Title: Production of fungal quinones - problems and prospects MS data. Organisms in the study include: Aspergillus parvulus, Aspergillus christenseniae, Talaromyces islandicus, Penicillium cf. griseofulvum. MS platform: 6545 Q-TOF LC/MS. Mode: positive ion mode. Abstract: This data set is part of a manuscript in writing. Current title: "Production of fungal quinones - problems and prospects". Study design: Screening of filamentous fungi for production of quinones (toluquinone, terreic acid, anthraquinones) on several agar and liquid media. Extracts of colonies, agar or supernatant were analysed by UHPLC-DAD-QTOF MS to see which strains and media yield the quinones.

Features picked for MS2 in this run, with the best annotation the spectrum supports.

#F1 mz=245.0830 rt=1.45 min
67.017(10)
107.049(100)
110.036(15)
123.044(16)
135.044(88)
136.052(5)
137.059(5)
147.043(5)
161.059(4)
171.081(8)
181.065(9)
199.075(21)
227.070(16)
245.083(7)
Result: Ion C14H13O4+, likely [M+H]+ of C14H12O4; structure open. (p = 0.99).
Annotated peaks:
m/z 67.017 C4H3O+ loss of C10H10O3
m/z 107.049 C7H7O+ loss of C7H6O3
m/z 123.044 C7H7O2+ loss of C7H6O2
m/z 135.044 C8H7O2+ loss of C6H6O2
m/z 137.059 C8H9O2+ loss of C6H4O2
m/z 147.043 C9H7O2+ loss of C5H6O2
m/z 161.059 C10H9O2+ loss of C4H4O2
m/z 171.081 C12H11O+ loss of C2H2O3
m/z 181.065 C13H9O+ loss of CH2O2 + H2O
m/z 199.075 C13H11O2+ loss of CH2O2
m/z 227.070 C14H11O3+ loss of H2O
Ranked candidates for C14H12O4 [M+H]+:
Oxyresveratrol, Oc1cc(O)cc(C=Cc2ccc(O)cc2O)c1: 15%
piceatannol, Oc1cc(O)cc(C=Cc2ccc(O)c(O)c2)c1: 11%
Gnetol, Oc1cc(O)cc(C=Cc2c(O)cccc2O)c1: 4%
5-[(E)-2-(3,5-dihydroxyphenyl)ethenyl]benzene-1,3-diol, Oc1cc(O)cc(C=Cc2cc(O)cc(O)c2)c1: 3%
other: 67%

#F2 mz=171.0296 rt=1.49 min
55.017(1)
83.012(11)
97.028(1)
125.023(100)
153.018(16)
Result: Ion C7H7O5+, likely [M+H]+ of C7H6O5; structure open. (p = 0.97).
Annotated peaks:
m/z 83.012 C4H3O2+ loss of C3H4O3
m/z 125.023 C6H5O3+ loss of CH2O2
m/z 153.018 C7H5O4+ loss of H2O

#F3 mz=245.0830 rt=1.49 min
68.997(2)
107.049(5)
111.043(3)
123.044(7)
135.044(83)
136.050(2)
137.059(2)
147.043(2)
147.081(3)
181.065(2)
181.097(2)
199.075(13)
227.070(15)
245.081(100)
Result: Formula C14H12O4, ion [M+H]+. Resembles piceatannol (Oc1cc(O)cc(C=Cc2ccc(O)c(O)c2)c1) but not peak for peak; possibly an isomer.
Annotated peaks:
m/z 107.049 C7H7O+ loss of C7H6O3
m/z 111.043 C6H7O2+ loss of C8H6O2
m/z 123.044 C7H7O2+ loss of C7H6O2
m/z 135.044 C8H7O2+ loss of C6H6O2
m/z 137.059 C8H9O2+ loss of C6H4O2
m/z 181.065 C13H9O+ loss of CH2O2 + H2O
m/z 199.075 C13H11O2+ loss of CH2O2
m/z 227.070 C14H11O3+ loss of H2O
m/z 245.081 precursor

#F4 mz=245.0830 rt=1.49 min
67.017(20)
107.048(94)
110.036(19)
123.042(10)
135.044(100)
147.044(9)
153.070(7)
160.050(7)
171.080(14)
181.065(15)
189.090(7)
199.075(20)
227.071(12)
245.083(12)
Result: Ion C14H13O4+, likely [M+H]+ of C14H12O4; structure open. (p = 0.98).
Annotated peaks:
m/z 67.017 C4H3O+ loss of C10H10O3
m/z 107.048 C7H7O+ loss of C7H6O3
m/z 123.042 C7H7O2+ loss of C7H6O2
m/z 135.044 C8H7O2+ loss of C6H6O2
m/z 147.044 C9H7O2+ loss of C5H6O2
m/z 153.070 C12H9+ loss of C2H4O4
m/z 171.080 C12H11O+ loss of C2H2O3
m/z 181.065 C13H9O+ loss of CH2O2 + H2O
m/z 189.090 C12H13O2+ loss of C2O2
m/z 199.075 C13H11O2+ loss of CH2O2
m/z 227.071 C14H11O3+ loss of H2O
Ranked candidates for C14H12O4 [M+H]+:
Oxyresveratrol, Oc1cc(O)cc(C=Cc2ccc(O)cc2O)c1: 15%
piceatannol, Oc1cc(O)cc(C=Cc2ccc(O)c(O)c2)c1: 11%
Gnetol, Oc1cc(O)cc(C=Cc2c(O)cccc2O)c1: 4%
5-[(E)-2-(3,5-dihydroxyphenyl)ethenyl]benzene-1,3-diol, Oc1cc(O)cc(C=Cc2cc(O)cc(O)c2)c1: 3%
other: 67%

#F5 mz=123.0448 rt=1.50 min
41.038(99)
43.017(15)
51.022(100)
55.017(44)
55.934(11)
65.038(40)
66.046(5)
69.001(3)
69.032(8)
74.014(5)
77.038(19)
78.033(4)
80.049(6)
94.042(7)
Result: Ion formula C7H7O2+; adduct and structure open. (p = 1.00).
Annotated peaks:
m/z 41.038 C3H5+ loss of C4H2O2
m/z 43.017 C2H3O+ loss of C5H4O
m/z 51.022 C4H3+ loss of C3H4O2
m/z 55.017 C3H3O+ loss of C4H4O
m/z 65.038 C5H5+ loss of C2H2O2
m/z 69.032 C4H5O+ loss of C3H2O
m/z 77.038 C6H5+ loss of CH2O2

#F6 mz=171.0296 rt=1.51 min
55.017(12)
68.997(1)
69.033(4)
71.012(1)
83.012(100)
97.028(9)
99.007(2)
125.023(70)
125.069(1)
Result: Ion formula C7H7O5+; adduct and structure open. (p = 1.00).
Annotated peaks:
m/z 55.017 C3H3O+ loss of C4H4O4
m/z 69.033 C4H5O+ loss of C3H2O4
m/z 83.012 C4H3O2+ loss of C3H4O3
m/z 97.028 C5H5O2+ loss of C2H2O3
m/z 125.023 C6H5O3+ loss of CH2O2

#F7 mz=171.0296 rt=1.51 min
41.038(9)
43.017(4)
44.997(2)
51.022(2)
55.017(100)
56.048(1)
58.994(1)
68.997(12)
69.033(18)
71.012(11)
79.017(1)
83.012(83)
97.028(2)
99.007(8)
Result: Ion C7H7O5+, likely [M+H]+ of C7H6O5; structure open. (p = 0.94).
Annotated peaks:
m/z 41.038 C3H5+ loss of C4H2O5
m/z 43.017 C2H3O+ loss of C5H4O4
m/z 55.017 C3H3O+ loss of C4H4O4
m/z 68.997 C3HO2+ loss of C4H6O3
m/z 69.033 C4H5O+ loss of C3H2O4
m/z 71.012 C3H3O2+ loss of C4H4O3
m/z 83.012 C4H3O2+ loss of C3H4O3
m/z 99.007 C4H3O3+ loss of C3H4O2

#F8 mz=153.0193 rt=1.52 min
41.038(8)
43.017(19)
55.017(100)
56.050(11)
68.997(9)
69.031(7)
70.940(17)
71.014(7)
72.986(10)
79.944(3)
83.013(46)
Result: Ion formula C7H5O4+; adduct and structure open. (p = 0.98).
Annotated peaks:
m/z 55.017 C3H3O+ loss of C4H2O3
m/z 68.997 C3HO2+ loss of C4H4O2
m/z 71.014 C3H3O2+ loss of C4H2O2
m/z 83.013 C4H3O2+ loss of C3H2O2

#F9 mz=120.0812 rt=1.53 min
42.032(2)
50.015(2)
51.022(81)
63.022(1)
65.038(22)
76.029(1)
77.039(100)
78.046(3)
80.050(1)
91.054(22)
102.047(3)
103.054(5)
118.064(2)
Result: Ion formula C8H10N+; adduct and structure open. Class: Benzene and substituted derivatives. (p = 1.00).
Annotated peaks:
m/z 51.022 C4H3+ loss of C4H7N
m/z 65.038 C5H5+ loss of C3H5N
m/z 77.039 C6H5+ loss of C2H5N
m/z 91.054 C7H7+ loss of CH3N
m/z 103.054 C8H7+ loss of NH3

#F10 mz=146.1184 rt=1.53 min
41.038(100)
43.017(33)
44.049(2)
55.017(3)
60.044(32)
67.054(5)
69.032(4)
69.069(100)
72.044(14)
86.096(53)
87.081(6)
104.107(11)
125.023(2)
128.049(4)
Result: Level 3: related to the [M+H]+ ion of beta-Homovaline, CC(C)C(N)CC(=O)O, with +CH2 (+14.0157 Da). 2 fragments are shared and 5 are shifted. Formula C7H15NO2, [M+H]+. The scaffold is a hypothesis.
Annotated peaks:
m/z 41.038 C3H5+ loss of C4H11NO2
m/z 43.017 C2H3O+ loss of C5H13NO
m/z 44.049 C2H6N+ loss of C5H10O2
m/z 55.017 C3H3O+ loss of C4H13NO
m/z 67.054 C5H7+ loss of C2H9NO2
m/z 69.032 C4H5O+ loss of C3H11NO
m/z 69.069 C5H9+ loss of C2H7NO2
m/z 86.096 C5H12N+ loss of C2H4O2
m/z 87.081 C5H11O+ loss of C2H5NO

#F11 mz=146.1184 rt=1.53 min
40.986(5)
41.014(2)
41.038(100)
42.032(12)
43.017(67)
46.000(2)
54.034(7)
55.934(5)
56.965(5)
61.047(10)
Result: Ion formula C7H16NO2+; adduct and structure open. (p = 1.00).
Annotated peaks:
m/z 41.038 C3H5+ loss of C4H11NO2
m/z 42.032 C2H4N+ loss of C5H12O2
m/z 43.017 C2H3O+ loss of C5H13NO
m/z 54.034 C3H4N+ loss of C4H12O2

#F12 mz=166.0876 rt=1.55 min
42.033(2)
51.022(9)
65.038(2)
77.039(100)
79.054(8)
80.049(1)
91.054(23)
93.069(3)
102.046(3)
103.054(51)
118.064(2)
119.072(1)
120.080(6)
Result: Phenylalanine, C9H11NO2, [M+H]+, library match (level 2). SMILES NC(Cc1ccccc1)C(=O)O.
Annotated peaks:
m/z 42.033 C2H4N+ loss of C7H8O2
m/z 51.022 C4H3+ loss of C5H9NO2
m/z 65.038 C5H5+ loss of C4H7NO2
m/z 77.039 C6H5+ phenyl
m/z 79.054 C6H7+ (piece *c1ccccc1)
m/z 91.054 C7H7+ benzyl/tropylium
m/z 93.069 C7H9+ (piece *Cc1ccccc1)
m/z 103.054 C8H7+ loss of CH5NO2
m/z 118.064 C8H8N+ loss of CH4O2
m/z 120.080 C8H10N+ phenylalanine immonium

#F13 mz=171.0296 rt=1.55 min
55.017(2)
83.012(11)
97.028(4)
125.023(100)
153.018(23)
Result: Ion C7H7O5+, likely [M+H]+ of C7H6O5; structure open. (p = 0.97).
Annotated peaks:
m/z 83.012 C4H3O2+ loss of C3H4O3
m/z 125.023 C6H5O3+ loss of CH2O2
m/z 153.018 C7H5O4+ loss of H2O

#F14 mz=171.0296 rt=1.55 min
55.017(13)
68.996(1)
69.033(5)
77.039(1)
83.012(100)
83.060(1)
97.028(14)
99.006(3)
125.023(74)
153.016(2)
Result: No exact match. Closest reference: 3-(4-methoxy-6-oxopyran-2-yl)butanoic acid, COc1cc(C(C)CC(=O)O)oc(=O)c1 ([M+H]+ 213.0757), shifted by -42.0470 (-C3H6). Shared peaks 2, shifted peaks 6. Likely C7H6O5, observed as [M+H]+. The formula is firmer than the structure.
Annotated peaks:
m/z 55.017 C3H3O+ loss of C4H4O4
m/z 68.996 C3HO2+ loss of C4H6O3
m/z 69.033 C4H5O+ loss of C3H2O4
m/z 83.012 C4H3O2+ loss of C3H4O3
m/z 97.028 C5H5O2+ loss of C2H2O3
m/z 125.023 C6H5O3+ loss of CH2O2
m/z 153.016 C7H5O4+ loss of H2O

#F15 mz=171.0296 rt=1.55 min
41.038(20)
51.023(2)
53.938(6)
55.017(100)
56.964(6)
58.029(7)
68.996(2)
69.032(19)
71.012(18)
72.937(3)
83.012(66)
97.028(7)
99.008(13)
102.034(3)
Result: Ion formula C7H7O5+; adduct and structure open. (p = 1.00).
Annotated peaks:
m/z 41.038 C3H5+ loss of C4H2O5
m/z 55.017 C3H3O+ loss of C4H4O4
m/z 69.032 C4H5O+ loss of C3H2O4
m/z 71.012 C3H3O2+ loss of C4H4O3
m/z 83.012 C4H3O2+ loss of C3H4O3
m/z 97.028 C5H5O2+ loss of C2H2O3
m/z 99.008 C4H3O3+ loss of C3H4O2

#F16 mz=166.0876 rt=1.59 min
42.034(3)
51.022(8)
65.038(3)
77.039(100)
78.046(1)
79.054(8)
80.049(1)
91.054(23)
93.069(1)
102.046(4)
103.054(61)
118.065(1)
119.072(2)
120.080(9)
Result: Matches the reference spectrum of Phenylalanine. Formula C9H11NO2, ion [M+H]+, structure NC(Cc1ccccc1)C(=O)O.
Annotated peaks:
m/z 42.034 C2H4N+ loss of C7H8O2
m/z 51.022 C4H3+ loss of C5H9NO2
m/z 65.038 C5H5+ loss of C4H7NO2
m/z 77.039 C6H5+ phenyl
m/z 79.054 C6H7+ (piece *c1ccccc1)
m/z 91.054 C7H7+ benzyl/tropylium
m/z 93.069 C7H9+ (piece *Cc1ccccc1)
m/z 103.054 C8H7+ loss of CH5NO2
m/z 118.065 C8H8N+ loss of CH4O2
m/z 120.080 C8H10N+ phenylalanine immonium

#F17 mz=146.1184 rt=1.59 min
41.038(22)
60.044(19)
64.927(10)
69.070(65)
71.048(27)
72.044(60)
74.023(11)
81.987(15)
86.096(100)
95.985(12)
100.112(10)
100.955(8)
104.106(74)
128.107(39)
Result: Ion formula C7H16NO2+; adduct and structure open. (p = 0.99).
Annotated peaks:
m/z 41.038 C3H5+ loss of C4H11NO2
m/z 60.044 C2H6NO+ loss of C5H10O
m/z 69.070 C5H9+ loss of C2H7NO2
m/z 71.048 C4H7O+ loss of C3H9NO
m/z 72.044 C3H6NO+ loss of C4H10O
m/z 74.023 C2H4NO2+ loss of C5H12
m/z 86.096 C5H12N+ loss of C2H4O2
m/z 100.112 C6H14N+ loss of CH2O2
m/z 104.106 C5H14NO+ loss of C2H2O
m/z 128.107 C7H14NO+ loss of H2O

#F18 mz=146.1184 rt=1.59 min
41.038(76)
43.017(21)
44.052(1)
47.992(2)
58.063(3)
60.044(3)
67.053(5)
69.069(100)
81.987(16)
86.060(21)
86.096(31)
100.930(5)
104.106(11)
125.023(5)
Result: Ion formula C7H16NO2+; adduct and structure open. (p = 1.00).
Annotated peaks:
m/z 41.038 C3H5+ loss of C4H11NO2
m/z 43.017 C2H3O+ loss of C5H13NO
m/z 67.053 C5H7+ loss of C2H9NO2
m/z 69.069 C5H9+ loss of C2H7NO2
m/z 86.060 C4H8NO+ loss of C3H8O
m/z 86.096 C5H12N+ loss of C2H4O2
m/z 104.106 C5H14NO+ loss of C2H2O

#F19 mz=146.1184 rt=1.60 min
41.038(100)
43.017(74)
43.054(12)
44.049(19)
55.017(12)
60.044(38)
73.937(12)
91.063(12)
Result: Ion formula C7H16NO2+; adduct and structure open. (p = 1.00).
Annotated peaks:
m/z 41.038 C3H5+ loss of C4H11NO2
m/z 43.017 C2H3O+ loss of C5H13NO
m/z 43.054 C3H7+ loss of C4H9NO2
m/z 44.049 C2H6N+ loss of C5H10O2
m/z 55.017 C3H3O+ loss of C4H13NO
m/z 60.044 C2H6NO+ loss of C5H10O

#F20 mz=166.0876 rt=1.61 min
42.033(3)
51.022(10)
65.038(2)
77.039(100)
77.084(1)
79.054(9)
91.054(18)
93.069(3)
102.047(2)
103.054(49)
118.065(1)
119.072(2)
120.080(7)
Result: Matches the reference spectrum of Phenylalanine. Formula C9H11NO2, ion [M+H]+, structure NC(Cc1ccccc1)C(=O)O.
Annotated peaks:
m/z 42.033 C2H4N+ loss of C7H8O2
m/z 51.022 C4H3+ loss of C5H9NO2
m/z 65.038 C5H5+ loss of C4H7NO2
m/z 77.039 C6H5+ phenyl
m/z 79.054 C6H7+ (piece *c1ccccc1)
m/z 91.054 C7H7+ benzyl/tropylium
m/z 93.069 C7H9+ (piece *Cc1ccccc1)
m/z 103.054 C8H7+ loss of CH5NO2
m/z 118.065 C8H8N+ loss of CH4O2
m/z 120.080 C8H10N+ phenylalanine immonium

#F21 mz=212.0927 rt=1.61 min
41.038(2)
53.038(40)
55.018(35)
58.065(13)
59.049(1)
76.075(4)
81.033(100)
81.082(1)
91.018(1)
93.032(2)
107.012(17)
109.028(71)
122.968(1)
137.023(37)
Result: Ion C10H14NO4+, likely [M+H]+ of C10H13NO4; structure open. (p = 1.00).
Annotated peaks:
m/z 53.038 C4H5+ loss of C6H9NO4
m/z 55.018 C3H3O+ loss of C7H11NO3
m/z 58.065 C3H8N+ loss of C7H6O4
m/z 76.075 C3H10NO+ loss of C7H4O3
m/z 81.033 C5H5O+ loss of C5H9NO3
m/z 109.028 C6H5O2+ loss of C4H9NO2
m/z 137.023 C7H5O3+ loss of C3H9NO
Ranked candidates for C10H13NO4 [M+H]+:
2,3-dihydroxy-N-(3-hydroxypropyl)benzamide, O=C(NCCCO)c1cccc(O)c1O: 32%
2,5-dihydroxy-N-(2-hydroxypropyl)benzamide, CC(O)CNC(=O)c1cc(O)ccc1O: 4%
2,5-dihydroxy-N-(3-hydroxypropyl)benzamide, O=C(NCCCO)c1cc(O)ccc1O (in silico): 4%
other: 60%

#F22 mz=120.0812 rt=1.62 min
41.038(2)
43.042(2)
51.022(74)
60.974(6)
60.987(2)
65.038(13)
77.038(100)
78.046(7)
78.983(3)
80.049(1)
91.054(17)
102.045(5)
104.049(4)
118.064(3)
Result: Ion formula C8H10N+; adduct and structure open. Class: Benzene and substituted derivatives. (p = 1.00).
Annotated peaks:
m/z 51.022 C4H3+ loss of C4H7N
m/z 65.038 C5H5+ loss of C3H5N
m/z 77.038 C6H5+ loss of C2H5N
m/z 91.054 C7H7+ loss of CH3N
m/z 104.049 C7H6N+ loss of CH4

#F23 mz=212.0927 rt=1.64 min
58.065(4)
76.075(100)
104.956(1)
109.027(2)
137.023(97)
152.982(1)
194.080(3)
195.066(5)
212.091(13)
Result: Ion C10H14NO4+, likely [M+H]+ of C10H13NO4; structure open. (p = 0.99).
Annotated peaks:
m/z 58.065 C3H8N+ loss of C7H6O4
m/z 76.075 C3H10NO+ loss of C7H4O3
m/z 137.023 C7H5O3+ loss of C3H9NO
m/z 195.066 C10H11O4+ loss of NH3
m/z 212.091 precursor
Ranked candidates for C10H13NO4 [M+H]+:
2,3-dihydroxy-N-(3-hydroxypropyl)benzamide, O=C(NCCCO)c1cccc(O)c1O: 25%
2,5-dihydroxy-N-(3-hydroxypropyl)benzamide, O=C(NCCCO)c1cc(O)ccc1O (in silico): 3%
other: 72%

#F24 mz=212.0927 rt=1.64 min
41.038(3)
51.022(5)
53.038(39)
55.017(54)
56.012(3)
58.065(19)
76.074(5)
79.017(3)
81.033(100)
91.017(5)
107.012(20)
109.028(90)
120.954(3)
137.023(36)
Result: Ion C10H14NO4+, likely [M+H]+ of C10H13NO4; structure open. (p = 1.00).
Annotated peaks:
m/z 51.022 C4H3+ loss of C6H11NO4
m/z 53.038 C4H5+ loss of C6H9NO4
m/z 55.017 C3H3O+ loss of C7H11NO3
m/z 58.065 C3H8N+ loss of C7H6O4
m/z 76.074 C3H10NO+ loss of C7H4O3
m/z 81.033 C5H5O+ loss of C5H9NO3
m/z 109.028 C6H5O2+ loss of C4H9NO2
m/z 137.023 C7H5O3+ loss of C3H9NO
Ranked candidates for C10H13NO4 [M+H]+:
2,3-dihydroxy-N-(3-hydroxypropyl)benzamide, O=C(NCCCO)c1cccc(O)c1O: 32%
2,5-dihydroxy-N-(2-hydroxypropyl)benzamide, CC(O)CNC(=O)c1cc(O)ccc1O: 4%
2,5-dihydroxy-N-(3-hydroxypropyl)benzamide, O=C(NCCCO)c1cc(O)ccc1O (in silico): 4%
other: 60%

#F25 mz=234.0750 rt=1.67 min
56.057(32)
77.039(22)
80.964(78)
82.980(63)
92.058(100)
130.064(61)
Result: Ion formula C10H13NNaO4+; adduct and structure open. Another ion of the same compound would help confirm this. (p = 0.92).
Annotated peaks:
m/z 77.039 C6H5+ loss of C4H8NNaO4

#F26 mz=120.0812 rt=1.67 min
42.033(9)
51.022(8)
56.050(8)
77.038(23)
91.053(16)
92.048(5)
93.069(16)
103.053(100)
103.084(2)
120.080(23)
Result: Ion formula C8H10N+; adduct and structure open. (p = 1.00).
Annotated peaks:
m/z 42.033 C2H4N+ loss of C6H6
m/z 51.022 C4H3+ loss of C4H7N
m/z 56.050 C3H6N+ loss of C5H4
m/z 77.038 C6H5+ loss of C2H5N
m/z 91.053 C7H7+ loss of CH3N
m/z 92.048 C6H6N+ loss of C2H4
m/z 93.069 C7H9+ loss of HCN
m/z 103.053 C8H7+ loss of NH3
m/z 120.080 precursor

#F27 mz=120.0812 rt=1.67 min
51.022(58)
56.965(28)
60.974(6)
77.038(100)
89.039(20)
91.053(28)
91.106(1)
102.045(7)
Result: Ion formula C8H10N+; adduct and structure open. Class: Benzene and substituted derivatives. (p = 1.00).
Annotated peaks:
m/z 51.022 C4H3+ loss of C4H7N
m/z 77.038 C6H5+ loss of C2H5N
m/z 89.039 C7H5+ loss of CH5N
m/z 91.053 C7H7+ loss of CH3N

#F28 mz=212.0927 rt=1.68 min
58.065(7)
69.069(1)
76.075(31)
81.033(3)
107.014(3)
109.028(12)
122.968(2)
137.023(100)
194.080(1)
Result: Ion C10H14NO4+, likely [M+H]+ of C10H13NO4; structure open. (p = 0.99).
Annotated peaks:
m/z 58.065 C3H8N+ loss of C7H6O4
m/z 76.075 C3H10NO+ loss of C7H4O3
m/z 109.028 C6H5O2+ loss of C4H9NO2
m/z 137.023 C7H5O3+ loss of C3H9NO
Ranked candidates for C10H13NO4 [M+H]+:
2,3-dihydroxy-N-(3-hydroxypropyl)benzamide, O=C(NCCCO)c1cccc(O)c1O: 25%
2,5-dihydroxy-N-(3-hydroxypropyl)benzamide, O=C(NCCCO)c1cc(O)ccc1O (in silico): 3%
other: 72%

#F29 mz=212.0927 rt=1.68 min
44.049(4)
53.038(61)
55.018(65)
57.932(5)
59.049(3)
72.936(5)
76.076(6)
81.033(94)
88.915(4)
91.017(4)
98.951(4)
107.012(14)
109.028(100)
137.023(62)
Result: Ion formula C10H14NO4+; adduct and structure open. (p = 1.00).
Annotated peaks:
m/z 44.049 C2H6N+ loss of C8H8O4
m/z 53.038 C4H5+ loss of C6H9NO4
m/z 55.018 C3H3O+ loss of C7H11NO3
m/z 76.076 C3H10NO+ loss of C7H4O3
m/z 81.033 C5H5O+ loss of C5H9NO3
m/z 109.028 C6H5O2+ loss of C4H9NO2
m/z 137.023 C7H5O3+ loss of C3H9NO

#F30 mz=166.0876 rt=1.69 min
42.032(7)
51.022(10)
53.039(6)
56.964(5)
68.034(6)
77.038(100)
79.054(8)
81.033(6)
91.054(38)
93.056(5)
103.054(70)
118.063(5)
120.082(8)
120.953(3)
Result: [M+H]+ of Phenylalanine (C9H11NO2); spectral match. c1ccccc1CC(N)C(=O)O.
Annotated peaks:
m/z 51.022 C4H3+ loss of C5H9NO2
m/z 77.038 C6H5+ phenyl
m/z 79.054 C6H7+ (piece *c1ccccc1)
m/z 91.054 C7H7+ benzyl/tropylium
m/z 103.054 C8H7+ loss of CH5NO2

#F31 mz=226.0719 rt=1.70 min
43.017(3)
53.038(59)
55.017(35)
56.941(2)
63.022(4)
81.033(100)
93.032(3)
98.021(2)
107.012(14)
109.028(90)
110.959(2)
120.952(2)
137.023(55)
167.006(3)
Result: Ion formula C10H12NO5+; adduct and structure open. (p = 0.99).
Annotated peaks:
m/z 53.038 C4H5+ loss of C6H7NO5
m/z 55.017 C3H3O+ loss of C7H9NO4
m/z 63.022 C5H3+ loss of C5H9NO5
m/z 81.033 C5H5O+ loss of C5H7NO4
m/z 109.028 C6H5O2+ loss of C4H7NO3
m/z 137.023 C7H5O3+ loss of C3H7NO2

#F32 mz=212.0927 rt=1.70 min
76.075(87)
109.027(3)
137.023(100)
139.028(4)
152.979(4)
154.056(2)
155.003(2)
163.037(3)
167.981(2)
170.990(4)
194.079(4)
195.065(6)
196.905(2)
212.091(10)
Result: Ion C10H14NO4+, likely [M+H]+ of C10H13NO4; structure open. Class: Benzene and substituted derivatives. (p = 0.98).
Annotated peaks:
m/z 76.075 C3H10NO+ loss of C7H4O3
m/z 137.023 C7H5O3+ loss of C3H9NO
m/z 195.065 C10H11O4+ loss of NH3
m/z 212.091 precursor
Ranked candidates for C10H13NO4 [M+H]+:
2,3-dihydroxy-N-(3-hydroxypropyl)benzamide, O=C(NCCCO)c1cccc(O)c1O: 25%
2,5-dihydroxy-N-(3-hydroxypropyl)benzamide, O=C(NCCCO)c1cc(O)ccc1O (in silico): 3%
other: 72%

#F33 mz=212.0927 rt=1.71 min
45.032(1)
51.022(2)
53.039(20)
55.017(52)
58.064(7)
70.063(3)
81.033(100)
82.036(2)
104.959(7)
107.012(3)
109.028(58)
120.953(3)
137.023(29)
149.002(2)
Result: Ion formula C10H14NO4+; adduct and structure open. Class: Benzene and substituted derivatives. (p = 1.00).
Annotated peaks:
m/z 53.039 C4H5+ loss of C6H9NO4
m/z 55.017 C3H3O+ loss of C7H11NO3
m/z 58.064 C3H8N+ loss of C7H6O4
m/z 81.033 C5H5O+ loss of C5H9NO3
m/z 109.028 C6H5O2+ loss of C4H9NO2
m/z 137.023 C7H5O3+ loss of C3H9NO
